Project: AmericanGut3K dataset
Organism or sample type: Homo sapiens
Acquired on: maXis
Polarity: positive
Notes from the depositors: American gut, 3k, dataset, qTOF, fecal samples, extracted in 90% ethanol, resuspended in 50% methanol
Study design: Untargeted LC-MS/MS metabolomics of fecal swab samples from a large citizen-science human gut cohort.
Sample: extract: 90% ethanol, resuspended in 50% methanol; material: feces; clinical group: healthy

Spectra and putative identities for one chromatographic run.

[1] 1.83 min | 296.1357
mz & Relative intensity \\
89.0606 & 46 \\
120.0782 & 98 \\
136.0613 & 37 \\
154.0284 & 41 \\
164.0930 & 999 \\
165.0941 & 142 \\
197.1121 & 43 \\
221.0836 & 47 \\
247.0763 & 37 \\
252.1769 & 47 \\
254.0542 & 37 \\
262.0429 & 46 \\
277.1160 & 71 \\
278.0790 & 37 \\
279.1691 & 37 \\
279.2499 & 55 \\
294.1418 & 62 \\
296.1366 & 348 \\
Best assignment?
Likely formula C12H17N5O4 ([M+H]+, ion C12H18N5O4+). Likely class: Purine nucleosides.
Ranked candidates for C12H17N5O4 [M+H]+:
0.22 N6,N6-Dimethyladenosine, CN(C)c1ncnc2c1ncn2C1OC(CO)C(O)C1O
0.04 CCn1cnc2c(ncn2C2OC(CO)C(O)C2O)c1=N
0.03 CN1C=NC(C=N)c2ncn(C3OC(CO)C(O)C3O)c21
0.71 other
Peak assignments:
296.1366 = C12H18N5O4+ precursor
164.0930 = C7H10N5+ (loss of C5H8O4)
89.0606 = C4H9O2+

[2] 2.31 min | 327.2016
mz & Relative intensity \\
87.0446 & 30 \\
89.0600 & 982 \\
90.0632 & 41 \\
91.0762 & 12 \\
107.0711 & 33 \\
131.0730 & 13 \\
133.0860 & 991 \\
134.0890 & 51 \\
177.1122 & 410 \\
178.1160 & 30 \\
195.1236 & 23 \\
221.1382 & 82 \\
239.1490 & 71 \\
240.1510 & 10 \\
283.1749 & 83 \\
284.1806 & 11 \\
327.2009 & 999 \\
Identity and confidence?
Composition C14H31O8+; not identified further. Likely class: Organooxygen compounds.
Peak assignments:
327.2009 = C14H31O8+ precursor
283.1749 = C12H27O7+ (loss of C2H4O)
239.1490 = C10H23O6+ (loss of C4H8O2)
221.1382 = C10H21O5+ (loss of C4H10O3)
89.0600 = C4H9O2+

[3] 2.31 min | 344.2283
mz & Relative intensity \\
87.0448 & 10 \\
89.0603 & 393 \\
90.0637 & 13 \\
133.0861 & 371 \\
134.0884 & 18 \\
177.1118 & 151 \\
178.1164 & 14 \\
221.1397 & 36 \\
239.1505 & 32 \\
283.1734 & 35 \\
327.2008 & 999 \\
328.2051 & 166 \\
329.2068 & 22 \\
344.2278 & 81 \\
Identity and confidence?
C14H30O8, seen as [M+NH4]+; assigned to heptaethylene glycol, OCCOCCOCCOCCOCCOCCOCCO. Likely class: Organooxygen compounds.
Ranked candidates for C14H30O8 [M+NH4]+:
0.97 heptaethylene glycol, OCCOCCOCCOCCOCCOCCOCCO
0.03 other
Peak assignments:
344.2278 = C14H34NO8+ precursor
327.2008 = C14H31O8+ (loss of NH3)
89.0603 = C4H9O2+ from *CCOCCO

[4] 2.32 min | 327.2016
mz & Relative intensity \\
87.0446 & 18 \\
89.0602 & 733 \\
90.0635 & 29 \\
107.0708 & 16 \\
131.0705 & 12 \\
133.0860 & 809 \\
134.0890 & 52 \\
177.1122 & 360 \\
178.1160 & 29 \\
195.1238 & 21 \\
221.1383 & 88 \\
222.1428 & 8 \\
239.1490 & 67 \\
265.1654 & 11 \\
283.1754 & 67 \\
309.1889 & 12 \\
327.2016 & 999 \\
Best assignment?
Composition C14H31O8+; not identified further. Likely class: Organooxygen compounds.
Peak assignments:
327.2016 = C14H31O8+ precursor
283.1754 = C12H27O7+ (loss of C2H4O)
239.1490 = C10H23O6+ (loss of C4H8O2)
221.1383 = C10H21O5+ (loss of C4H10O3)
89.0602 = C4H9O2+

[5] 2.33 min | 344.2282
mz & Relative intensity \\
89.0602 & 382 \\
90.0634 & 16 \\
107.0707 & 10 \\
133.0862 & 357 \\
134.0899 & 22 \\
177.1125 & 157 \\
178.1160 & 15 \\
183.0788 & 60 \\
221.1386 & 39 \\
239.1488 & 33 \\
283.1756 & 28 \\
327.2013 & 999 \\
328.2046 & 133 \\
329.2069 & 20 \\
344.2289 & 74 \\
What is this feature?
C14H30O8, seen as [M+NH4]+; assigned to heptaethylene glycol, OCCOCCOCCOCCOCCOCCOCCO. Likely class: Organooxygen compounds.
Ranked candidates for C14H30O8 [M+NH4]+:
0.97 heptaethylene glycol, OCCOCCOCCOCCOCCOCCOCCO
0.03 other
Peak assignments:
344.2289 = C14H34NO8+ precursor
327.2013 = C14H31O8+ (loss of NH3)
89.0602 = C4H9O2+ from *CCOCCO

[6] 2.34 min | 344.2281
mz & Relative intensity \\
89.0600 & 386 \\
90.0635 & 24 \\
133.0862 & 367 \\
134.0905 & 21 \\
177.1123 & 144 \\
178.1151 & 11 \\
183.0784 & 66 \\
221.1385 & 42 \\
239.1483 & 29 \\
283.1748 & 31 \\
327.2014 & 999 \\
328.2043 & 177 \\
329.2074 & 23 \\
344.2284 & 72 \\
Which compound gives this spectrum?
C14H30O8, seen as [M+NH4]+; assigned to heptaethylene glycol, OCCOCCOCCOCCOCCOCCOCCO. Likely class: Organooxygen compounds.
Ranked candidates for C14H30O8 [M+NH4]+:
0.97 heptaethylene glycol, OCCOCCOCCOCCOCCOCCOCCO
0.03 other
Peak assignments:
344.2284 = C14H34NO8+ precursor
327.2014 = C14H31O8+ (loss of NH3)
89.0600 = C4H9O2+ from *CCOCCO

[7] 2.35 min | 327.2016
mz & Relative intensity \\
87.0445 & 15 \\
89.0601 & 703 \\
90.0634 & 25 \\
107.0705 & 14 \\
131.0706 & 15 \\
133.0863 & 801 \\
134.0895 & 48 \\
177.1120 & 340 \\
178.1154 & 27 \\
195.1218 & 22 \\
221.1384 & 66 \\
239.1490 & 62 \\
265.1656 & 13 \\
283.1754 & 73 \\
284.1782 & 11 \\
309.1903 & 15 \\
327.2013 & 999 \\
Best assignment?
Composition C14H31O8+; not identified further. Likely class: Organooxygen compounds.
Peak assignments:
327.2013 = C14H31O8+ precursor
283.1754 = C12H27O7+ (loss of C2H4O)
239.1490 = C10H23O6+ (loss of C4H8O2)
221.1384 = C10H21O5+ (loss of C4H10O3)
89.0601 = C4H9O2+

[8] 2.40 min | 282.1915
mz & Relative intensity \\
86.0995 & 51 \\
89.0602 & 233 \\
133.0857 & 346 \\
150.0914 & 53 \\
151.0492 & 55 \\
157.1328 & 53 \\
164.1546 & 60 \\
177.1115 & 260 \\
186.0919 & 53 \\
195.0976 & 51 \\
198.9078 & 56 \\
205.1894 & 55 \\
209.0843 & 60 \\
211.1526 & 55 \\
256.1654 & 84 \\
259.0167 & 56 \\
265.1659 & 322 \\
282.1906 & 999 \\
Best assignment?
Composition C12H28NO6+; not identified further.
Peak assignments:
282.1906 = C12H28NO6+ precursor
265.1659 = C12H25O6+ (loss of NH3)
150.0914 = C9H12NO+ (loss of C3H16O5)
89.0602 = C4H9O2+ (loss of C8H19NO4)

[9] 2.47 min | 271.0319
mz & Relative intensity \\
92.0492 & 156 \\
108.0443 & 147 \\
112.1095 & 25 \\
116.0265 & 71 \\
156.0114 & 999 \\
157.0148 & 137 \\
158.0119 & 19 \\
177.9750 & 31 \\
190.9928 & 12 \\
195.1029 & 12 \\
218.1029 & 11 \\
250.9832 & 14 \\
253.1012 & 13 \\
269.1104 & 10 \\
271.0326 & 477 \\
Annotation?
Level 2: sulfamethizole | C9H10N4O2S2 | [M+H]+ | O=S(=O)(Nc1nnc(C)s1)c1ccc(N)cc1. Belongs to Benzene and substituted derivatives.
Peak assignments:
271.0326 = C9H11N4O2S2+ precursor
156.0114 = C6H6NO2S+ from *S(=O)(=O)c1ccc(N)cc1
108.0443 = C6H6NO+ (loss of C3H5N3OS2)
92.0492 = C6H6N+ from *c1ccc(N)cc1

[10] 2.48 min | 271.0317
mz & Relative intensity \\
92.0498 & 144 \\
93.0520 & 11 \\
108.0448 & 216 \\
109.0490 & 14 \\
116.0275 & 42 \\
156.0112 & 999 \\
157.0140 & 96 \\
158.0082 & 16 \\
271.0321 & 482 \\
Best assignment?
Level 2: sulfamethizole | C9H10N4O2S2 | [M+H]+ | Cc1nnc(NS(=O)(=O)c2ccc(N)cc2)s1. Compound class: Benzenoids > Benzene and substituted derivatives.
Peak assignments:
271.0321 = C9H11N4O2S2+ precursor
156.0112 = C6H6NO2S+ from *S(=O)(=O)c1ccc(N)cc1
116.0275 = C3H6N3S+ (loss of C6H5NO2S)
108.0448 = C6H6NO+ (loss of C3H5N3OS2)
92.0498 = C6H6N+ from *c1ccc(N)cc1

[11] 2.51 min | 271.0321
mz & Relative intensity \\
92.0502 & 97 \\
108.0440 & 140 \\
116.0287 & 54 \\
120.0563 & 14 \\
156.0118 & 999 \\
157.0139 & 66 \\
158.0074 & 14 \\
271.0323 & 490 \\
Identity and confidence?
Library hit: sulfamethizole; C9H10N4O2S2; [M+H]+; Cc1nnc(NS(=O)(=O)c2ccc(N)cc2)s1. Belongs to Benzene and substituted derivatives.
Peak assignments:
271.0323 = C9H11N4O2S2+ precursor
156.0118 = C6H6NO2S+ from *S(=O)(=O)c1ccc(N)cc1
116.0287 = C3H6N3S+ (loss of C6H5NO2S)
108.0440 = C6H6NO+ (loss of C3H5N3OS2)
92.0502 = C6H6N+ from *c1ccc(N)cc1

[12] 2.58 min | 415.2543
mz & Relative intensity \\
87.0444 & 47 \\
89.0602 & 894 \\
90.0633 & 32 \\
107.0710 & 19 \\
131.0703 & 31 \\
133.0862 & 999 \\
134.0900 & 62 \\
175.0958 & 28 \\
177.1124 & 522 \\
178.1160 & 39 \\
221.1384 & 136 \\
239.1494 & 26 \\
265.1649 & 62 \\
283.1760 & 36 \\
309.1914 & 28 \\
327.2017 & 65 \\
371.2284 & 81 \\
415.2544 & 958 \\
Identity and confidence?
C18H38O10, seen as [M+H]+. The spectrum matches Nonaethylene glycol, OCCOCCOCCOCCOCCOCCOCCOCCOCCO (MSI level 2). Compound class: Organic oxygen compounds > Organooxygen compounds.
Peak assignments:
415.2544 = C18H39O10+ precursor
371.2284 = C16H35O9+ (loss of C2H4O)
327.2017 = C14H31O8+ from *OCCOCCOCCOCCOCCOCCOCCO
309.1914 = C14H29O7+ from *CCOCCOCCOCCOCCOCCOCCO
283.1760 = C12H27O7+ from *OCCOCCOCCOCCOCCOCCO
265.1649 = C12H25O6+ from *CCOCCOCCOCCOCCOCCO
239.1494 = C10H23O6+ from *OCCOCCOCCOCCOCCO
221.1384 = C10H21O5+ from *CCOCCOCCOCCOCCO
175.0958 = C8H15O4+
131.0703 = C6H11O3+
107.0710 = C4H11O3+ from *OCCOCCO
89.0602 = C4H9O2+ from *CCOCCO
87.0444 = C4H7O2+

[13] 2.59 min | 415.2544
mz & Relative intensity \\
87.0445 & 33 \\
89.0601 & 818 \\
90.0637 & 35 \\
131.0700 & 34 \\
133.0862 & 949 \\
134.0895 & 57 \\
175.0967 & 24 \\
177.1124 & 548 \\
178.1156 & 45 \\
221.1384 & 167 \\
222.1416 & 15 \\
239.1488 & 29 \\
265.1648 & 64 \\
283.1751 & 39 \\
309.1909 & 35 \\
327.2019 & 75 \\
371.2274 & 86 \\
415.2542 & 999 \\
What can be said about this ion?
Putatively Nonaethylene glycol (C18H38O10, [M+H]+): OCCOCCOCCOCCOCCOCCOCCOCCOCCO. (Organic oxygen compounds > Organooxygen compounds).
Peak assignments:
415.2542 = C18H39O10+ precursor
371.2274 = C16H35O9+ (loss of C2H4O)
327.2019 = C14H31O8+ from *OCCOCCOCCOCCOCCOCCOCCO
309.1909 = C14H29O7+ from *CCOCCOCCOCCOCCOCCOCCO
283.1751 = C12H27O7+ from *OCCOCCOCCOCCOCCOCCO
265.1648 = C12H25O6+ from *CCOCCOCCOCCOCCOCCO
239.1488 = C10H23O6+ from *OCCOCCOCCOCCOCCO
221.1384 = C10H21O5+ from *CCOCCOCCOCCOCCO
175.0967 = C8H15O4+
131.0700 = C6H11O3+
89.0601 = C4H9O2+ from *CCOCCO
87.0445 = C4H7O2+

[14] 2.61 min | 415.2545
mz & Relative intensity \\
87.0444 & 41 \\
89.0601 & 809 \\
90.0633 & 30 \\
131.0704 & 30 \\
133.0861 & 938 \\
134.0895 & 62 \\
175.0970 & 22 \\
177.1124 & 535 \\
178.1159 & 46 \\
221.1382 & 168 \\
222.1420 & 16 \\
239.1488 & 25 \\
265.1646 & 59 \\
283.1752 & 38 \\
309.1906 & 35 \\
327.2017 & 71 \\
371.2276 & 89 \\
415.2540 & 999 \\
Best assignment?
Nonaethylene glycol, C18H38O10, [M+H]+, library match (level 2). SMILES C(COCCOCCOCCOCCOCCO)OCCOCCOCCO. Compound class: Organic oxygen compounds > Organooxygen compounds.
Peak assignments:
415.2540 = C18H39O10+ precursor
371.2276 = C16H35O9+ (loss of C2H4O)
327.2017 = C14H31O8+ from *OCCOCCOCCOCCOCCOCCOCCO
309.1906 = C14H29O7+ from *CCOCCOCCOCCOCCOCCOCCO
283.1752 = C12H27O7+ from *OCCOCCOCCOCCOCCOCCO
265.1646 = C12H25O6+ from *CCOCCOCCOCCOCCOCCO
239.1488 = C10H23O6+ from *OCCOCCOCCOCCOCCO
221.1382 = C10H21O5+ from *CCOCCOCCOCCOCCO
175.0970 = C8H15O4+
131.0704 = C6H11O3+
89.0601 = C4H9O2+ from *CCOCCO
87.0444 = C4H7O2+

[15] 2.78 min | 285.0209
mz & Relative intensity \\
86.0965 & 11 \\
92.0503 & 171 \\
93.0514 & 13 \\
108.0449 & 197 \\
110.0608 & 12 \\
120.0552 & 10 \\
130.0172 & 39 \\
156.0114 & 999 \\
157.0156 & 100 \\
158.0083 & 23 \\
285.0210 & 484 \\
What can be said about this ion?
[M+H]+, C10H9ClN4O2S, n1nc(Cl)ccc1NS(=O)(=O)c1ccc(N)cc1, Sulfachloropyridazine [level 2] Alternative with the same formula: Sulfaclozine (Nc1ccc(S(=O)(=O)Nc2cncc(Cl)n2)cc1). Class: Benzenoids / Benzene and substituted derivatives.
Peak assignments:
285.0210 = C10H10ClN4O2S+ precursor
156.0114 = C6H6NO2S+ (loss of C4H4ClN3)
130.0172 = C4H5ClN3+ (loss of C6H5NO2S)
110.0608 = C6H8NO+ (loss of C4H2ClN3OS)
108.0449 = C6H6NO+ (loss of C4H4ClN3OS)
92.0503 = C6H6N+ (loss of C4H4ClN3O2S)

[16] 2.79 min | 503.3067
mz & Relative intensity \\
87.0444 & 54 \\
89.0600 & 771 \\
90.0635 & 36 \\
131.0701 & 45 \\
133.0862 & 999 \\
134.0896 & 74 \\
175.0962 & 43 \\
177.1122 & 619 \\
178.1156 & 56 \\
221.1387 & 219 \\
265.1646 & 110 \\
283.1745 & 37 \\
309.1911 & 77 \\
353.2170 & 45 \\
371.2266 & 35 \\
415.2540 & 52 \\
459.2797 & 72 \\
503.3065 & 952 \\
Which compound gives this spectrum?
Neutral formula C22H46O12 ([M+H]+); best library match undecaethylene glycol, SMILES OCCOCCOCCOCCOCCOCCOCCOCCOCCOCCOCCO. (Organooxygen compounds).
Peak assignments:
503.3065 = C22H47O12+ precursor
265.1646 = C12H25O6+ from *CCOCCOCCOCCOCCOCCO
221.1387 = C10H21O5+ from *CCOCCOCCOCCOCCO
175.0962 = C8H15O4+
131.0701 = C6H11O3+
89.0600 = C4H9O2+ from *CCOCCO
87.0444 = C4H7O2+

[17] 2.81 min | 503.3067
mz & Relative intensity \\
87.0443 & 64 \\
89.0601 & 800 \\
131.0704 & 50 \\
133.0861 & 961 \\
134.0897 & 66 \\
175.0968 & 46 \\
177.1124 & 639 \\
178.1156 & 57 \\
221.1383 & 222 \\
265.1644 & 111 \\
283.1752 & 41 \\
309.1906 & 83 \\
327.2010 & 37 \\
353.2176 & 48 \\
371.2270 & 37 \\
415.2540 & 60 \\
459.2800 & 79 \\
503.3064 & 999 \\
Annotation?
[M+H]+ of undecaethylene glycol (C22H46O12); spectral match. OCCOCCOCCOCCOCCOCCOCCOCCOCCOCCOCCO. Compound class: Organic oxygen compounds > Organooxygen compounds.
Peak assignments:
503.3064 = C22H47O12+ precursor
327.2010 = C14H31O8+ from *OCCOCCOCCOCCOCCOCCOCCO
283.1752 = C12H27O7+ from *OCCOCCOCCOCCOCCOCCO
265.1644 = C12H25O6+ from *CCOCCOCCOCCOCCOCCO
221.1383 = C10H21O5+ from *CCOCCOCCOCCOCCO
175.0968 = C8H15O4+
131.0704 = C6H11O3+
89.0601 = C4H9O2+ from *CCOCCO
87.0443 = C4H7O2+

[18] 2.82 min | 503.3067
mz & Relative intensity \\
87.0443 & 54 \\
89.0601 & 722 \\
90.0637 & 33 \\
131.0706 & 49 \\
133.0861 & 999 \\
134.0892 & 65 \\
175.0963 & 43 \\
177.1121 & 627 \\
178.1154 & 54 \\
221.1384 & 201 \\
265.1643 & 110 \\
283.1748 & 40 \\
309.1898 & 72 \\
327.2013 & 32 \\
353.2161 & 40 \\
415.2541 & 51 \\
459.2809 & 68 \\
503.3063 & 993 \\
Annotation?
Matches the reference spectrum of undecaethylene glycol. Formula C22H46O12, ion [M+H]+, structure OCCOCCOCCOCCOCCOCCOCCOCCOCCOCCOCCO. Isomers are not excluded. Compound class: Organic oxygen compounds > Organooxygen compounds.
Peak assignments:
503.3063 = C22H47O12+ precursor
459.2809 = C20H43O11+ (loss of C2H4O)
327.2013 = C14H31O8+ from *OCCOCCOCCOCCOCCOCCOCCO
283.1748 = C12H27O7+ from *OCCOCCOCCOCCOCCOCCO
265.1643 = C12H25O6+ from *CCOCCOCCOCCOCCOCCO
221.1384 = C10H21O5+ from *CCOCCOCCOCCOCCO
175.0963 = C8H15O4+
131.0706 = C6H11O3+
89.0601 = C4H9O2+ from *CCOCCO
87.0443 = C4H7O2+

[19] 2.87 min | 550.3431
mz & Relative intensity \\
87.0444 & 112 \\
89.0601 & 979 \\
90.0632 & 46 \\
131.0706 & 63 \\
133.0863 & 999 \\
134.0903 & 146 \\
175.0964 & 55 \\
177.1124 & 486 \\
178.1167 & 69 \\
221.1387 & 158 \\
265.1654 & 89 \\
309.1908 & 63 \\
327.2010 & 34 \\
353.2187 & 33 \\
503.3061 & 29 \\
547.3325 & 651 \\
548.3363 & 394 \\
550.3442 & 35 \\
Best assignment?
Likely formula C23H48O13 ([M+NH4]+, ion C23H52NO13+). Likely class: Organooxygen compounds.
Ranked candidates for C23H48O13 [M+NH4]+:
0.06 OCCOCCOCCOCCOCCOCCOCCOCCOCCOCCOCCOCO (in silico)
0.05 OCCOCCOCCOCCOCCOCCOCCOCCOCCOCCOCC(O)CO (in silico)
0.89 other
Peak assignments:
550.3442 = C23H52NO13+ precursor
265.1654 = C12H25O6+
221.1387 = C10H21O5+
175.0964 = C8H15O4+
131.0706 = C6H11O3+
89.0601 = C4H9O2+
87.0444 = C4H7O2+

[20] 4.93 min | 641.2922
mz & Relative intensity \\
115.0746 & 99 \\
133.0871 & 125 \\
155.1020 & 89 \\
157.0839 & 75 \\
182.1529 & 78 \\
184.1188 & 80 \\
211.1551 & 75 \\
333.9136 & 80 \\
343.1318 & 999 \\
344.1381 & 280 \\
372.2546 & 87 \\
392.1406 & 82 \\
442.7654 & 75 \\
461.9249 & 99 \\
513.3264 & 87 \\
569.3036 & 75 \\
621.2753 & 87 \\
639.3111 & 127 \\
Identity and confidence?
No annotation.

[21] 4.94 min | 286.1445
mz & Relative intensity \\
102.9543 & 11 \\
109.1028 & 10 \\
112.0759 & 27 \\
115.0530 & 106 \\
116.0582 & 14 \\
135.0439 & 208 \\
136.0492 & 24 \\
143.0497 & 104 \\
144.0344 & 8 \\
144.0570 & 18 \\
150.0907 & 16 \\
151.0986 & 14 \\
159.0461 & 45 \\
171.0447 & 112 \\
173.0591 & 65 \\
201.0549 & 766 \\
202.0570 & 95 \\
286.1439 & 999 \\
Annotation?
[M+H]+, C17H19NO3, O=C(C=CC=Cc1ccc2c(c1)OCO2)N1CCCCC1, Piperine [level 2]. Compound class: Alkaloids and derivatives.
Peak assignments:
286.1439 = C17H20NO3+ precursor
201.0549 = C12H9O3+ from *C(=O)C=CC=Cc1ccc2c(c1)OCO2
173.0591 = C11H9O2+ from *C=CC=Cc1ccc2c(c1)OCO2
171.0447 = C11H7O2+ (loss of C6H13NO)
150.0907 = C9H12NO+ (loss of C8H8O2)
143.0497 = C10H7O+ (loss of C7H13NO2)
135.0439 = C8H7O2+ (loss of C9H13NO)
112.0759 = C6H10NO+ from *C(=O)N1CCCCC1

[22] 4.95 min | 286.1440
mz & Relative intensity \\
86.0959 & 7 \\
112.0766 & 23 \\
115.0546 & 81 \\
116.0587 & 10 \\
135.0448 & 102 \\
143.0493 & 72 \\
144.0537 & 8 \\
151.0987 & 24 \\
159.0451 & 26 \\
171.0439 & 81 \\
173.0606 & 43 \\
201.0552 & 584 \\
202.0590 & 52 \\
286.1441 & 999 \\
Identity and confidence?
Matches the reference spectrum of Piperine. Formula C17H19NO3, ion [M+H]+, structure c1cc2c(cc1C=CC=CC(=O)N1CCCCC1)OCO2. Belongs to Alkaloids and derivatives.
Peak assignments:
286.1441 = C17H20NO3+ precursor
201.0552 = C12H9O3+ from *C(=O)C=CC=Cc1ccc2c(c1)OCO2
173.0606 = C11H9O2+ from *C=CC=Cc1ccc2c(c1)OCO2
171.0439 = C11H7O2+ (loss of C6H13NO)
159.0451 = C10H7O2+ (loss of C7H13NO)
143.0493 = C10H7O+ (loss of C7H13NO2)
135.0448 = C8H7O2+ (loss of C9H13NO)
115.0546 = C9H7+ (loss of C8H13NO3)
112.0766 = C6H10NO+ from *C(=O)N1CCCCC1
86.0959 = C5H12N+ from *N1CCCCC1

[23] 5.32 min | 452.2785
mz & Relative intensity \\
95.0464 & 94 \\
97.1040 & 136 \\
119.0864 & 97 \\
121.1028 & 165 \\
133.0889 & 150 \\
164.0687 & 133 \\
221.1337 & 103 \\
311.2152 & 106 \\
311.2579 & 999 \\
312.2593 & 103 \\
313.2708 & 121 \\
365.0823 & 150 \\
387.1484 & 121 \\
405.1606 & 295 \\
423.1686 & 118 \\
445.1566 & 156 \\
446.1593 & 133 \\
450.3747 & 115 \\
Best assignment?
[M+H]+ of LPE 16:1, C21H42NO7P (rule-based lipid annotation).
Peak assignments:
311.2579 = C19H35O3+ (loss of C2H8NO4P)
221.1337 = C17H17+
119.0864 = C9H11+

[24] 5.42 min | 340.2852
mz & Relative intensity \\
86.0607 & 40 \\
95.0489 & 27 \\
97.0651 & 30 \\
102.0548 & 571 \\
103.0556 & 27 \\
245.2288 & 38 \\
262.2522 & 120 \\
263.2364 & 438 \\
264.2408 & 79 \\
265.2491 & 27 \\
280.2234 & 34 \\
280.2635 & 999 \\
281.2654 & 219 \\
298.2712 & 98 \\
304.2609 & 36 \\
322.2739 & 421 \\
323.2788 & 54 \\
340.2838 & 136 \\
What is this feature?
Composition C20H38NO3+; not identified further.
Ranked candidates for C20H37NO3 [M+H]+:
0.33 N-[(E,2S)-1-hydroxy-3-oxooctadec-4-en-2-yl]acetamide, CCCCCCCCCCCCCC=CC(=O)C(CO)NC(C)=O
0.67 other
Peak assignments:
340.2838 = C20H38NO3+ precursor
322.2739 = C20H36NO2+ (loss of H2O)
280.2635 = C18H34NO+ (loss of C2H4O2)
263.2364 = C18H31O+ (loss of C2H7NO2)
102.0548 = C4H8NO2+
86.0607 = C4H8NO+

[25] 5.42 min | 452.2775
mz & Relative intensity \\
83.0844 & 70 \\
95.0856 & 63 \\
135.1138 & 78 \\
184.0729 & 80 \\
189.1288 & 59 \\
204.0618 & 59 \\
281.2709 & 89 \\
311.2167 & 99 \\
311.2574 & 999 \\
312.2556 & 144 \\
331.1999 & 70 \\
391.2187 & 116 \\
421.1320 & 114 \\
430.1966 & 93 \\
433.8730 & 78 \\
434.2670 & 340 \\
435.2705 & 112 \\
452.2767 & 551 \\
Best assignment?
Composition C21H43NO7P+; not identified further. Likely class: Glycerophospholipids.
Peak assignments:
452.2767 = C21H43NO7P+ precursor
434.2670 = C21H41NO6P+ (loss of H2O)
311.2574 = C19H35O3+ (loss of C2H8NO4P)
184.0729 = C5H15NO4P+
95.0856 = C7H11+

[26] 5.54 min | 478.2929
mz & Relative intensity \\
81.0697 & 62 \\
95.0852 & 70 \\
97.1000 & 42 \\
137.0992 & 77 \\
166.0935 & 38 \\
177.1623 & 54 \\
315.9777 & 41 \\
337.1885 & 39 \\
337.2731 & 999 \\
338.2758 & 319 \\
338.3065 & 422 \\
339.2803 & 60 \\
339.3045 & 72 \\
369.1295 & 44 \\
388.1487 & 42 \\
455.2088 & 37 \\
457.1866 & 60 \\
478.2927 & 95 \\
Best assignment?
lysophosphatidylethanolamine; LPE 18:2; C23H44NO7P; [M+H]+.
Peak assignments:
478.2927 = C23H45NO7P+ precursor
338.3065 = C21H40NO2+ (loss of C2H5O5P)
337.2731 = C21H37O3+ (loss of C2H8NO4P)
95.0852 = C7H11+
81.0697 = C6H9+

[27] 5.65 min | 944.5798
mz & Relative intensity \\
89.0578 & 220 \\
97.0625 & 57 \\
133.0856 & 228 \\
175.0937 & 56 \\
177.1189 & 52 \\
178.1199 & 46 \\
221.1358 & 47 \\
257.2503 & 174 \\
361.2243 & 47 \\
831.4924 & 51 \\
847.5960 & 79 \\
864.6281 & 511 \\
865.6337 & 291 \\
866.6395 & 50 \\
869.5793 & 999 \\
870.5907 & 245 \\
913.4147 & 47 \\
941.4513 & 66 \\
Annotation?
Not annotated.

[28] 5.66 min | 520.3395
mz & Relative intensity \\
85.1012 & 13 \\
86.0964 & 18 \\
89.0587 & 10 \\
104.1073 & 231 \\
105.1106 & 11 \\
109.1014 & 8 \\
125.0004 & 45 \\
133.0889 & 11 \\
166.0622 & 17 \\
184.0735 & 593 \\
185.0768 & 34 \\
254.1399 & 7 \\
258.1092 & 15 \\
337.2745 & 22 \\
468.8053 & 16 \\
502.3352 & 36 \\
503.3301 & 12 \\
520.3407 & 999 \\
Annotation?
LPC 18:2, C26H50NO7P, [M+H]+; lysophosphatidylcholine by its class-specific fragments.
Peak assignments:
520.3407 = C26H51NO7P+ precursor
184.0735 = C5H15NO4P+
125.0004 = C2H6O4P+
104.1073 = C5H14NO+

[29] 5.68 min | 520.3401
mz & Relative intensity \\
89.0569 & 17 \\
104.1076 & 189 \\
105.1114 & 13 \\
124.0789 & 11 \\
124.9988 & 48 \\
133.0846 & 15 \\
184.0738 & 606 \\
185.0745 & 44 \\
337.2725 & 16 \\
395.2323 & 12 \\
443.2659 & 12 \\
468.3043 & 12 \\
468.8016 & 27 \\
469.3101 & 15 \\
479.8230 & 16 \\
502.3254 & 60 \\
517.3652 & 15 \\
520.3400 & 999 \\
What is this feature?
[M+H]+ of LPC 18:2, C26H50NO7P (rule-based lipid annotation).
Peak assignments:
520.3400 = C26H51NO7P+ precursor
184.0738 = C5H15NO4P+
104.1076 = C5H14NO+
